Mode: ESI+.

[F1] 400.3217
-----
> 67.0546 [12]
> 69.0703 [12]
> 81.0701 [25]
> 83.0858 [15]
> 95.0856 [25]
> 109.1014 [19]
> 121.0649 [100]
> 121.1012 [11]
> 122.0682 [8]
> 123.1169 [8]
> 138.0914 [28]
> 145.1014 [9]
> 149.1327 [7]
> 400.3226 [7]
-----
Tentative: FA 18:2 amide of tyramine (C26H41NO2, [M+H]+). Retention time: 378 s.
Peak formulas, by exact mass: m/z 400.3226 precursor; m/z 149.1327 C11H17+; m/z 145.1014 C11H13+; m/z 138.0914 C8H12NO+; m/z 123.1169 C9H15+; m/z 121.0649 C8H9O+; m/z 109.1014 C8H13+; m/z 95.0856 C7H11+; m/z 83.0858 C6H11+; m/z 81.0701 C6H9+; m/z 69.0703 C5H9+; m/z 67.0546 C5H7+

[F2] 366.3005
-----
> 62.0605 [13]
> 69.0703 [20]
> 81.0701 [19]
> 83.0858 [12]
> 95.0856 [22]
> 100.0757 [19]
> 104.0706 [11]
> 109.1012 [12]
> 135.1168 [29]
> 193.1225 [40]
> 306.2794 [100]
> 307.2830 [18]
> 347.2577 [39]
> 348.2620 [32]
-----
Ion formula C22H40NO3+; adduct and structure open. Retention time: 378 s.
Peak formulas, by exact mass: m/z 306.2794 C20H36NO+ loss of C2H4O2; m/z 193.1225 C12H17O2+ loss of C10H23NO; m/z 135.1168 C10H15+; m/z 109.1012 C8H13+; m/z 104.0706 C4H10NO2+; m/z 100.0757 C5H10NO+; m/z 95.0856 C7H11+; m/z 83.0858 C6H11+; m/z 81.0701 C6H9+; m/z 69.0703 C5H9+; m/z 62.0605 C2H8NO+

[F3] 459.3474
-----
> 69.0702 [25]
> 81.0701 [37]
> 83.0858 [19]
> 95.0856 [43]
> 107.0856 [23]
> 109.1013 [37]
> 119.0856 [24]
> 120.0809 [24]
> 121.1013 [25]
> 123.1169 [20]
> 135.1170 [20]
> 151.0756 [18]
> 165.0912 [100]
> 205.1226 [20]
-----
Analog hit: Ergosterol peroxide | CC(C)C(C)C=CC(C)C1CCC2C1(C)CCC1C23C=CC2(CC(O)CCC12C)OO3 | [M+H]+ | delta +30.0106 | +CH2O. Formula C29H46O4, [M+H]+. Treat the relationship as a lead only. Retention time: 381 s.
Peak formulas, by exact mass: m/z 205.1226 C13H17O2+; m/z 165.0912 C10H13O2+; m/z 151.0756 C9H11O2+; m/z 135.1170 C10H15+; m/z 123.1169 C9H15+; m/z 119.0856 C9H11+; m/z 109.1013 C8H13+; m/z 107.0856 C8H11+; m/z 95.0856 C7H11+; m/z 83.0858 C6H11+; m/z 81.0701 C6H9+; m/z 69.0702 C5H9+

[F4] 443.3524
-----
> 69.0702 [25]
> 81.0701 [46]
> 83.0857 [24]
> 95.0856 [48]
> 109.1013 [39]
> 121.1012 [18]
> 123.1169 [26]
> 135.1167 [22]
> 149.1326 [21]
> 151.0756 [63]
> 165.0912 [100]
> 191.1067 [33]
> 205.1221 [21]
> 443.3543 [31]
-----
Level 3: related to the [M+H-H2O]+ ion of 24(S)-hydroxycholesterol, CC(C)C(O)CCC(C)C1CCC2C3CC=C4CC(O)CCC4(C)C3CCC12C, with +C2H2O2 (+58.0055 Da). That gives C29H47O3+. The scaffold is a hypothesis. Retention time: 383 s.
Peak formulas, by exact mass: m/z 443.3543 precursor; m/z 205.1221 C13H17O2+; m/z 191.1067 C12H15O2+; m/z 165.0912 C10H13O2+; m/z 151.0756 C9H11O2+; m/z 149.1326 C11H17+; m/z 135.1167 C10H15+; m/z 123.1169 C9H15+; m/z 109.1013 C8H13+; m/z 95.0856 C7H11+; m/z 83.0857 C6H11+; m/z 81.0701 C6H9+; m/z 69.0702 C5H9+

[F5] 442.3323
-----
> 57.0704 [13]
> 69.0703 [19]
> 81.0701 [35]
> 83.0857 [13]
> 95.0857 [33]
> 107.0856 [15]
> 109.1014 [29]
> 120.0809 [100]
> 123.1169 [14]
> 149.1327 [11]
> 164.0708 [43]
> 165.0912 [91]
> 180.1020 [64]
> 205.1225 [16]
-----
Likely formula C28H43NO3 ([M+H]+, ion C28H44NO3+). Retention time: 414 s.
Peak formulas, by exact mass: m/z 205.1225 C13H17O2+; m/z 180.1020 C10H14NO2+; m/z 165.0912 C10H13O2+; m/z 164.0708 C9H10NO2+; m/z 149.1327 C11H17+; m/z 123.1169 C9H15+; m/z 120.0809 C8H10N+; m/z 109.1014 C8H13+; m/z 107.0856 C8H11+; m/z 95.0857 C7H11+; m/z 83.0857 C6H11+; m/z 81.0701 C6H9+; m/z 69.0703 C5H9+; m/z 57.0704 C4H9+

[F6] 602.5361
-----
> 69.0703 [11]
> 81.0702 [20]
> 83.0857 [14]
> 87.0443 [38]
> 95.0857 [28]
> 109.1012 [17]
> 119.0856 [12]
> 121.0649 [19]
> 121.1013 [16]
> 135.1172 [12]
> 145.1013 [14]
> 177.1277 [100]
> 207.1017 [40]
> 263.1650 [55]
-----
Ion C35H72NO6+; neutral C35H68O6, RDBE 2; structure open. Retention time: 431 s.
Peak formulas, by exact mass: m/z 263.1650 C16H23O3+; m/z 207.1017 C12H15O3+; m/z 177.1277 C12H17O+; m/z 145.1013 C11H13+; m/z 135.1172 C10H15+; m/z 121.0649 C8H9O+; m/z 119.0856 C9H11+; m/z 109.1012 C8H13+; m/z 95.0857 C7H11+; m/z 87.0443 C4H7O2+; m/z 83.0857 C6H11+; m/z 81.0702 C6H9+; m/z 69.0703 C5H9+

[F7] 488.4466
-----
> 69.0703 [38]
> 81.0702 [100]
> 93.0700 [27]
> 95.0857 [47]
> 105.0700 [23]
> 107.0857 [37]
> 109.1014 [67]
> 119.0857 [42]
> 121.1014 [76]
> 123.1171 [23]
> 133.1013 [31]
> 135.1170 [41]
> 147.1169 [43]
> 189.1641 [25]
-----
Likely formula C32H54O2 ([M+NH4]+, ion C32H58NO2+). Retention time: 438 s.
Peak formulas, by exact mass: m/z 189.1641 C14H21+; m/z 147.1169 C11H15+; m/z 135.1170 C10H15+; m/z 133.1013 C10H13+; m/z 123.1171 C9H15+; m/z 119.0857 C9H11+; m/z 109.1014 C8H13+; m/z 107.0857 C8H11+; m/z 105.0700 C8H9+; m/z 95.0857 C7H11+; m/z 93.0700 C7H9+; m/z 81.0702 C6H9+; m/z 69.0703 C5H9+

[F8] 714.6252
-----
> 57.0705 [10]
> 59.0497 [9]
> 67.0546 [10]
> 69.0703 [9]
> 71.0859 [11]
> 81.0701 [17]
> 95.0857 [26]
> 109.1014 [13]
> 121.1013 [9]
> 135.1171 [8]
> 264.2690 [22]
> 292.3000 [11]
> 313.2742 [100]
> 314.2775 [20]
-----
Ion formula probably C42H84NO7+. Retention time: 472 s.
Peak formulas, by exact mass: m/z 313.2742 C19H37O3+; m/z 292.3000 C20H38N+; m/z 264.2690 C18H34N+; m/z 135.1171 C10H15+; m/z 109.1014 C8H13+; m/z 95.0857 C7H11+; m/z 81.0701 C6H9+; m/z 71.0859 C5H11+; m/z 69.0703 C5H9+; m/z 67.0546 C5H7+; m/z 59.0497 C3H7O+; m/z 57.0705 C4H9+

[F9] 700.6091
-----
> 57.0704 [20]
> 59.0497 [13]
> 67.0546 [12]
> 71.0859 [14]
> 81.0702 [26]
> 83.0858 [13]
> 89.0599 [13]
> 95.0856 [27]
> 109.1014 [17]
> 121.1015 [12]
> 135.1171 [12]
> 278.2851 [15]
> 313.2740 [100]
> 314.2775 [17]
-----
Ion formula probably C41H82NO7+. Retention time: 473 s.
Peak formulas, by exact mass: m/z 313.2740 C19H37O3+; m/z 278.2851 C19H36N+; m/z 135.1171 C10H15+; m/z 109.1014 C8H13+; m/z 95.0856 C7H11+; m/z 83.0858 C6H11+; m/z 81.0702 C6H9+; m/z 71.0859 C5H11+; m/z 67.0546 C5H7+; m/z 59.0497 C3H7O+; m/z 57.0704 C4H9+

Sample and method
Sample origin: Mus musculus
Acquired on: Q Exactive
Material: feces
Method: C18 positive mode DDA Q Exactive
Title: Maternal Infant Mouse Antibiotics
